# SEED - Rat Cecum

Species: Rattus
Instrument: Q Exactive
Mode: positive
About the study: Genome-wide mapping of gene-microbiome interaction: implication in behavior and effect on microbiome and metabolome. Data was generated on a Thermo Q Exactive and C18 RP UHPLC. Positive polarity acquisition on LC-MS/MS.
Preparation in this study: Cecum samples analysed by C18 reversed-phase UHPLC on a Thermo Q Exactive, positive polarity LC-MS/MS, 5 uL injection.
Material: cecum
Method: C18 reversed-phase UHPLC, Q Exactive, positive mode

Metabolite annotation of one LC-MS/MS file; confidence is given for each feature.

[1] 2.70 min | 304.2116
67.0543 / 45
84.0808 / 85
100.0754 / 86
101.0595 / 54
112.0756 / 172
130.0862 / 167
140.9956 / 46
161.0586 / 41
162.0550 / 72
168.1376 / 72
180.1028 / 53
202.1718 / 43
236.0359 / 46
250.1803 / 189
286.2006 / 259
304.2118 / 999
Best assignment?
Ion C15H30NO5+, likely [M+H]+ of C15H29NO5; structure open. Estimated probability 0.95.
Assigned peaks: 67.0543: C5H7+; 84.0808: C5H10N+; 100.0754: C5H10NO+; 101.0595: C5H9O2+; 112.0756: C6H10NO+; 130.0862: C6H12NO2+; 168.1376: C10H18NO+; 250.1803: C15H24NO2+ loss of 3 H2O; 286.2006: C15H28NO4+ loss of H2O; 304.2118: C15H30NO5+ precursor

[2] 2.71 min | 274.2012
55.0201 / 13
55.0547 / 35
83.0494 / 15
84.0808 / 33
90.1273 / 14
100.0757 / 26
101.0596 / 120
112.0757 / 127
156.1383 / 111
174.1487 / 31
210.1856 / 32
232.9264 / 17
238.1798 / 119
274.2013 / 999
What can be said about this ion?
Ion formula C14H28NO4+; adduct and structure open. Estimated probability 1.00.
Assigned peaks: 55.0547: C4H7+; 83.0494: C5H7O+; 84.0808: C5H10N+; 100.0757: C5H10NO+; 101.0596: C5H9O2+; 112.0757: C6H10NO+; 156.1383: C9H18NO+; 174.1487: C9H20NO2+; 210.1856: C13H24NO+ loss of CH2O2 + H2O; 238.1798: C14H24NO2+ loss of 2 H2O; 274.2013: C14H28NO4+ precursor

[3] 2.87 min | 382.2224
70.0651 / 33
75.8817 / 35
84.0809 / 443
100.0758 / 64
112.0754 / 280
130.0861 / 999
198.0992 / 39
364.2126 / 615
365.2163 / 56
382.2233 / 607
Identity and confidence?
Ion C20H32NO6+, likely [M+H]+ of C20H31NO6; structure open. Class: Prenol lipids. Estimated probability 0.96.
Assigned peaks: 84.0809: C5H10N+; 100.0758: C5H10NO+; 112.0754: C6H10NO+; 130.0861: C6H12NO2+; 364.2126: C20H30NO5+ loss of H2O; 382.2233: C20H32NO6+ precursor

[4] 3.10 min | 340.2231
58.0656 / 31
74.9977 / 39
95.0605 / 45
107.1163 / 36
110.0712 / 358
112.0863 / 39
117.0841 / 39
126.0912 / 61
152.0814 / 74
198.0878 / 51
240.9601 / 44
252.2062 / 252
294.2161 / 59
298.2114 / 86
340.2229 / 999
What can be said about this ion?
Ion C17H30N3O4+, likely [M+H]+ of C17H29N3O4; structure open. Class: Carboxylic acids and derivatives. Estimated probability 0.95.
Candidates for C17H29N3O4 [M+H]+, with the chance of each: CCCCCCC(CCO)n1cnc(CC(NC(C)=O)C(=O)O)c1 (in silico), p=0.10; CCCCCCCCC(O)CC(=O)NC(Cc1cnc[nH]1)C(=O)O (in silico), p=0.07; CCCCCC(O)C(CC)n1cnc(CC(NC(C)=O)C(=O)O)c1 (in silico), p=0.03; other, p=0.80
Assigned peaks: 58.0656: C3H8N+; 95.0605: C5H7N2+; 110.0712: C5H8N3+; 112.0863: C5H10N3+; 126.0912: C7H12NO+; 152.0814: C7H10N3O+; 198.0878: C8H12N3O3+; 252.2062: C14H26N3O+ loss of C3H4O3; 298.2114: C15H28N3O3+ loss of C2H2O; 340.2229: C17H30N3O4+ precursor

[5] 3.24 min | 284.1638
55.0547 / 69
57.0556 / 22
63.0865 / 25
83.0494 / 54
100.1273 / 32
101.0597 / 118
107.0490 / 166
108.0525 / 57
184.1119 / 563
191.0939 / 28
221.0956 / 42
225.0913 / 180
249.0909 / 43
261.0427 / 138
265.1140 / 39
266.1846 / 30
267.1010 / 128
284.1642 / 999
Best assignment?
Ion formula C18H22NO2+; adduct and structure open. Estimated probability 0.98.
Assigned peaks: 55.0547: C4H7+; 83.0494: C5H7O+; 101.0597: C5H9O2+; 107.0490: C7H7O+; 184.1119: C13H14N+; 221.0956: C16H13O+ loss of C2H9NO; 225.0913: C15H13O2+ loss of C3H9N; 284.1642: C18H22NO2+ precursor

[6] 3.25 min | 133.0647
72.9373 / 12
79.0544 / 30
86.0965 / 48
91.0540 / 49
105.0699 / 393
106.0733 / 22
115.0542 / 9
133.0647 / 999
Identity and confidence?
cinnamaldehyde, C9H8O, [M+H]+, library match (level 2). SMILES O=CC=Cc1ccccc1.
Assigned peaks: 79.0544: C6H7+ loss of C3H2O; 91.0540: C7H7+ loss of C2H2O; 105.0699: C8H9+ loss of CO; 115.0542: C9H7+ loss of H2O; 133.0647: C9H9O+ precursor

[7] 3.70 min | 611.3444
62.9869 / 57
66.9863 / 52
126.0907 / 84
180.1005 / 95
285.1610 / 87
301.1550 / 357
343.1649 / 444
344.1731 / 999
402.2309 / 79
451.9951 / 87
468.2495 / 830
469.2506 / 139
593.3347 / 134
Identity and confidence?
Ion C33H47N4O7+, likely [M+H]+ of C33H46N4O7; structure open. Estimated probability 0.94.
Assigned peaks: 126.0907: C7H12NO+; 301.1550: C17H21N2O3+; 343.1649: C19H23N2O4+; 344.1731: C19H24N2O4+•; 468.2495: C26H34N3O5+; 593.3347: C33H45N4O6+ loss of H2O

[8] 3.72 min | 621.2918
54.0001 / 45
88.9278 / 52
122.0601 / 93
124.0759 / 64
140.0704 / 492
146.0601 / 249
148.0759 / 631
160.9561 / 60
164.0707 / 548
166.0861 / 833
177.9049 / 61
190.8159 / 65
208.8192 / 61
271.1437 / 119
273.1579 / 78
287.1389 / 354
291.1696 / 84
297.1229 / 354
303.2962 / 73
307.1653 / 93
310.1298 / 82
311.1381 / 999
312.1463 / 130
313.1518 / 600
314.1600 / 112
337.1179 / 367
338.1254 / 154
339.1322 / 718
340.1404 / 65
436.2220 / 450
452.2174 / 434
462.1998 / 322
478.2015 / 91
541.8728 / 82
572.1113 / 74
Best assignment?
Ion C33H41N4O8+, likely [M+H]+ of C33H40N4O8; structure open. Estimated probability 0.96.
Assigned peaks: 122.0601: C7H8NO+; 124.0759: C7H10NO+; 140.0704: C7H10NO2+; 146.0601: C9H8NO+; 148.0759: C9H10NO+; 164.0707: C9H10NO2+; 166.0861: C9H12NO2+; 271.1437: C16H19N2O2+; 287.1389: C16H19N2O3+; 291.1696: C16H23N2O3+; 297.1229: C17H17N2O3+; 307.1653: C16H23N2O4+; 311.1381: C18H19N2O3+; 312.1463: C18H20N2O3+•; 313.1518: C15H23NO6+•; 314.1600: C15H24NO6+; 337.1179: C19H17N2O4+; 338.1254: C19H18N2O4+•; 339.1322: C16H21NO7+•; 436.2220: C25H30N3O4+; 452.2174: C25H30N3O5+; 462.1998: C23H30N2O8+•; 478.2015: C31H28NO4+

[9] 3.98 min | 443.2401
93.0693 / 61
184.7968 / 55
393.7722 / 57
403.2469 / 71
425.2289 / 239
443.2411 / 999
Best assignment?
Ion formula C24H36NaO6+; adduct and structure open. Estimated probability 0.99.
Assigned peaks: 93.0693: C7H9+; 403.2469: C24H35O5+ loss of HNaO; 425.2289: C24H34NaO5+ loss of H2O; 443.2411: C24H36NaO6+ precursor

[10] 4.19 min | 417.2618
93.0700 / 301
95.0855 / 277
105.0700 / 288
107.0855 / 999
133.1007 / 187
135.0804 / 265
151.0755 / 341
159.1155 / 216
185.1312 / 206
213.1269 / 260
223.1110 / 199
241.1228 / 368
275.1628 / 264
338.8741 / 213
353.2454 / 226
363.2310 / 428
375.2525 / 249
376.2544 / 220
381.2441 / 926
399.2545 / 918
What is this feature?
Ion formula C25H37O5+; adduct and structure open. Estimated probability 1.00.
Assigned peaks: 93.0700: C7H9+; 95.0855: C7H11+; 105.0700: C8H9+; 107.0855: C8H11+; 133.1007: C10H13+; 135.0804: C9H11O+; 151.0755: C9H11O2+; 213.1269: C15H17O+; 223.1110: C16H15O+; 241.1228: C16H17O2+; 363.2310: C25H31O2+ loss of 3 H2O; 375.2525: C23H35O4+ loss of C2H2O

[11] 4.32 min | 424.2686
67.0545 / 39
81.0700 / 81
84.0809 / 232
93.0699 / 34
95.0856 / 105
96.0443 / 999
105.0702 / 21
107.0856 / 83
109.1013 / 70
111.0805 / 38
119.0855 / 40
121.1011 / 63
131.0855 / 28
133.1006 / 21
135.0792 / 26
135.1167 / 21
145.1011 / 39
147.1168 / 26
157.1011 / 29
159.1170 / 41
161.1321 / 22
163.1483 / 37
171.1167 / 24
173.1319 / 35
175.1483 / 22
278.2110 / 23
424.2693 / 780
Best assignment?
Tentative composition C23H38NO6+. Estimated probability 0.52.
Assigned peaks: 81.0700: C6H9+; 84.0809: C5H10N+; 95.0856: C7H11+; 96.0443: C5H6NO+; 107.0856: C8H11+; 109.1013: C8H13+; 121.1011: C9H13+; 159.1170: C12H15+; 424.2693: C23H38NO6+ precursor

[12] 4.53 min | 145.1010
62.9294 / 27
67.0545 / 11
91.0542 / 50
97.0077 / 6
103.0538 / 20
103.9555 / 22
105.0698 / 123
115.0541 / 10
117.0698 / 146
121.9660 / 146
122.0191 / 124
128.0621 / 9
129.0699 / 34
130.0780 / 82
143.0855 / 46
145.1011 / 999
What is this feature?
Ion formula C11H13+; adduct and structure open. Estimated probability 1.00.
Assigned peaks: 67.0545: C5H7+ loss of C6H6; 91.0542: C7H7+ loss of C4H6; 103.0538: C8H7+ loss of C3H6; 105.0698: C8H9+ loss of C3H4; 115.0541: C9H7+ loss of C2H6; 117.0698: C9H9+ loss of C2H4; 129.0699: C10H9+ loss of CH4; 130.0780: C10H10+•; 145.1011: C11H13+ precursor

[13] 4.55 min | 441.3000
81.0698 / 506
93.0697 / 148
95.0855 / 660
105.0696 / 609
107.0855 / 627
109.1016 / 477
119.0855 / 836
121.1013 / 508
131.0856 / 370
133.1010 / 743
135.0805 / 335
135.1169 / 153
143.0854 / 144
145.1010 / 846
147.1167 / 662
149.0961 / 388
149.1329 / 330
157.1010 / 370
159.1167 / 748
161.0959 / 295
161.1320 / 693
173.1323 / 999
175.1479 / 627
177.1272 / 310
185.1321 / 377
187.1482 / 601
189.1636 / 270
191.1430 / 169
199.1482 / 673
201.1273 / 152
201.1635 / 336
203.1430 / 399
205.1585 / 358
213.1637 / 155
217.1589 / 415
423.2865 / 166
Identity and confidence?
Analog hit: Asiatic Acid | CC1CCC2(C(=O)O)CCC3(C)C(=CCC4C5(C)CC(O)C(O)C(C)(CO)C5CCC43C)C2C1C | [M+H-H2O]+ | delta -30.0470 | -C2H6. That gives C28H41O4+. The scaffold is a hypothesis.
Assigned peaks: 81.0698: C6H9+; 93.0697: C7H9+; 95.0855: C7H11+; 105.0696: C8H9+; 107.0855: C8H11+; 109.1016: C8H13+; 119.0855: C9H11+; 121.1013: C9H13+; 131.0856: C10H11+; 133.1010: C10H13+; 135.1169: C10H15+; 143.0854: C11H11+; 145.1010: C11H13+; 147.1167: C11H15+; 149.1329: C11H17+; 157.1010: C12H13+; 159.1167: C12H15+; 161.0959: C11H13O+; 161.1320: C12H17+; 173.1323: C13H17+; 175.1479: C13H19+; 185.1321: C14H17+; 187.1482: C14H19+; 189.1636: C14H21+; 191.1430: C13H19O+; 199.1482: C15H19+; 201.1635: C15H21+; 205.1585: C14H21O+; 213.1637: C16H21+

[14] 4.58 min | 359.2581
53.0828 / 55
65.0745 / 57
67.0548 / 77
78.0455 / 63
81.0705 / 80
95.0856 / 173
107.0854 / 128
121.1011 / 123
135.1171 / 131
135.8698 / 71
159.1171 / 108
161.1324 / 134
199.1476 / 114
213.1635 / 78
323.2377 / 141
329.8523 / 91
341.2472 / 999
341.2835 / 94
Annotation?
Ion formula C23H35O3+; adduct and structure open. Estimated probability 1.00.
Assigned peaks: 67.0548: C5H7+; 81.0705: C6H9+; 95.0856: C7H11+; 107.0854: C8H11+; 121.1011: C9H13+; 135.1171: C10H15+; 159.1171: C12H15+; 161.1324: C12H17+; 199.1476: C15H19+; 213.1635: C16H21+; 323.2377: C23H31O+ loss of 2 H2O; 341.2472: C23H33O2+ loss of H2O

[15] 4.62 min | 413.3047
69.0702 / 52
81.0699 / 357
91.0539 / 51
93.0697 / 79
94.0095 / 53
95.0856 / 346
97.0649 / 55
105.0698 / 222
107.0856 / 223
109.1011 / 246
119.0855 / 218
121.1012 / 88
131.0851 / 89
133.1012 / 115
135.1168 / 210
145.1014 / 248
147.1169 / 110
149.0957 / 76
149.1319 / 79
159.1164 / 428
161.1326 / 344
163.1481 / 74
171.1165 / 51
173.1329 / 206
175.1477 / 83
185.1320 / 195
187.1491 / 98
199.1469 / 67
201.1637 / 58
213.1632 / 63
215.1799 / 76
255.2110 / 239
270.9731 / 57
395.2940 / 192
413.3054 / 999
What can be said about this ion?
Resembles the [M+H]+ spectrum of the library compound (CC(=CCCC(C)C1CCC2(C)C3=CCC4C(C)(C)C(=O)CCC4(C)C3CCC12C)C(=O)O, m/z 455.3520); the precursor differs by -C3H6. Ion C27H41O3+, neutral C27H40O3. Treat the relationship as a lead only.
Assigned peaks: 69.0702: C5H9+; 81.0699: C6H9+; 91.0539: C7H7+; 93.0697: C7H9+; 95.0856: C7H11+; 105.0698: C8H9+; 107.0856: C8H11+; 109.1011: C8H13+; 119.0855: C9H11+; 121.1012: C9H13+; 131.0851: C10H11+; 133.1012: C10H13+; 135.1168: C10H15+; 145.1014: C11H13+; 147.1169: C11H15+; 149.0957: C10H13O+; 149.1319: C11H17+; 159.1164: C12H15+; 161.1326: C12H17+; 163.1481: C12H19+; 171.1165: C13H15+; 173.1329: C13H17+; 175.1477: C13H19+; 201.1637: C15H21+; 215.1799: C16H23+; 395.2940: C27H39O2+ loss of H2O; 413.3054: C27H41O3+ precursor

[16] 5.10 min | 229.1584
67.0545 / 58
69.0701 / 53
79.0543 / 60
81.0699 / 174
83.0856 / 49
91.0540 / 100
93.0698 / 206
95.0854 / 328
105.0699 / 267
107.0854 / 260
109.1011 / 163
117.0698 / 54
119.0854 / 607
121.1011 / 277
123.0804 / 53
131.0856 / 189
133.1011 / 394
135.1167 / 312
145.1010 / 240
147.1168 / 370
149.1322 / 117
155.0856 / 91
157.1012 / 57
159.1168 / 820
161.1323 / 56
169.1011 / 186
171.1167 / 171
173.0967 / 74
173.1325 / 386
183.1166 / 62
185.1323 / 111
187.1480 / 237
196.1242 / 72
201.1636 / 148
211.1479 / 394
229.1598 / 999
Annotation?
Ion formula C16H21O+; adduct and structure open. Estimated probability 0.99.
Assigned peaks: 67.0545: C5H7+; 69.0701: C5H9+; 79.0543: C6H7+; 81.0699: C6H9+; 83.0856: C6H11+; 91.0540: C7H7+; 93.0698: C7H9+; 95.0854: C7H11+; 105.0699: C8H9+; 107.0854: C8H11+; 109.1011: C8H13+; 117.0698: C9H9+; 119.0854: C9H11+; 121.1011: C9H13+; 123.0804: C8H11O+; 131.0856: C10H11+ loss of C6H10O; 133.1011: C10H13+ loss of C6H8O; 135.1167: C10H15+ loss of C6H6O; 145.1010: C11H13+ loss of C5H8O; 147.1168: C11H15+ loss of C5H6O; 149.1322: C11H17+ loss of C5H4O; 155.0856: C12H11+ loss of C4H10O; 157.1012: C12H13+ loss of C4H8O; 159.1168: C12H15+ loss of C4H6O; 161.1323: C12H17+ loss of C4H4O; 169.1011: C13H13+ loss of C3H8O; 171.1167: C13H15+ loss of C3H6O; 173.0967: C12H13O+ loss of C4H8; 173.1325: C13H17+ loss of C3H4O; 183.1166: C14H15+ loss of C2H6O; 185.1323: C14H17+ loss of C2H4O; 187.1480: C14H19+ loss of C2H2O; 201.1636: C15H21+ loss of CO; 211.1479: C16H19+ loss of H2O; 229.1598: C16H21O+ precursor

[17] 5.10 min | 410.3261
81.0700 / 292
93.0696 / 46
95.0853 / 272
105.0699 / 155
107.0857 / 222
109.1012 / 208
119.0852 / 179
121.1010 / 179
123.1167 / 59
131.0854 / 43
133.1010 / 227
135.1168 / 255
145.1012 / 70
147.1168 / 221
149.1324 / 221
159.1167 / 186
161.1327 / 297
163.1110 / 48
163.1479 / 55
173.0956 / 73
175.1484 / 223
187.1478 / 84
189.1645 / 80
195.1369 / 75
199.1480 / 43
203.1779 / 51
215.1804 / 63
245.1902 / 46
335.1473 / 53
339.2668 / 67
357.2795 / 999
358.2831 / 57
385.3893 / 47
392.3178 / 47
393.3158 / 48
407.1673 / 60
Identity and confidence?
Level 3: C24H40O4 | [M+NH4]+ | ChenoDeoxyCholic acid or isomer | C1CC(O)CC2CC(O)C3C(CCC4(C)C(C(C)CCC(=O)O)CCC34)C12C.
Assigned peaks: 81.0700: C6H9+; 93.0696: C7H9+; 95.0853: C7H11+; 105.0699: C8H9+; 107.0857: C8H11+; 109.1012: C8H13+; 119.0852: C9H11+; 121.1010: C9H13+; 123.1167: C9H15+; 131.0854: C10H11+; 133.1010: C10H13+; 135.1168: C10H15+; 145.1012: C11H13+; 147.1168: C11H15+; 149.1324: C11H17+; 159.1167: C12H15+; 161.1327: C12H17+; 163.1479: C12H19+; 175.1484: C13H19+; 189.1645: C14H21+; 195.1369: C12H19O2+; 339.2668: C24H35O+ loss of H9NO3; 357.2795: C24H37O2+ loss of 2 H2O + NH3

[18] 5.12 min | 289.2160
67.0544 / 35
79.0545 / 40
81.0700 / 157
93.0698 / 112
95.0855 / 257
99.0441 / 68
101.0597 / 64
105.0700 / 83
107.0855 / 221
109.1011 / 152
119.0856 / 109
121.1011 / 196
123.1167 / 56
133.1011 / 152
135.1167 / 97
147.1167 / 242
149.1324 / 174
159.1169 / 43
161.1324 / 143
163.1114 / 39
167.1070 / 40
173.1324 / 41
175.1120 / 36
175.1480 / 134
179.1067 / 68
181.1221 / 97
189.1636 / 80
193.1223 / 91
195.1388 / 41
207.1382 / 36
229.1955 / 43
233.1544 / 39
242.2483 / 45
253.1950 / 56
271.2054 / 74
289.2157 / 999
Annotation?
Level 3: related to the [M+H-2H2O]+ ion of ChenoDeoxyCholic acid, CC(CCC(=O)O)C1CCC2C3C(O)CC4CC(O)CCC4(C)C3CCC12C, with -C5H8 (-68.0626 Da). That gives C19H29O2+. The scaffold is a hypothesis.
Assigned peaks: 67.0544: C5H7+; 79.0545: C6H7+; 81.0700: C6H9+; 93.0698: C7H9+; 95.0855: C7H11+; 99.0441: C5H7O2+; 101.0597: C5H9O2+; 105.0700: C8H9+; 107.0855: C8H11+; 109.1011: C8H13+; 119.0856: C9H11+; 121.1011: C9H13+; 123.1167: C9H15+; 133.1011: C10H13+; 135.1167: C10H15+; 147.1167: C11H15+; 149.1324: C11H17+; 159.1169: C12H15+; 161.1324: C12H17+; 167.1070: C10H15O2+; 173.1324: C13H17+; 175.1480: C13H19+; 179.1067: C11H15O2+; 181.1221: C11H17O2+; 189.1636: C14H21+; 193.1223: C12H17O2+ loss of C7H12; 195.1388: C12H19O2+ loss of C7H10; 207.1382: C13H19O2+ loss of C6H10; 229.1955: C17H25+ loss of C2H4O2; 233.1544: C15H21O2+ loss of C4H8; 253.1950: C19H25+ loss of 2 H2O; 271.2054: C19H27O+ loss of H2O; 289.2157: C19H29O2+ precursor
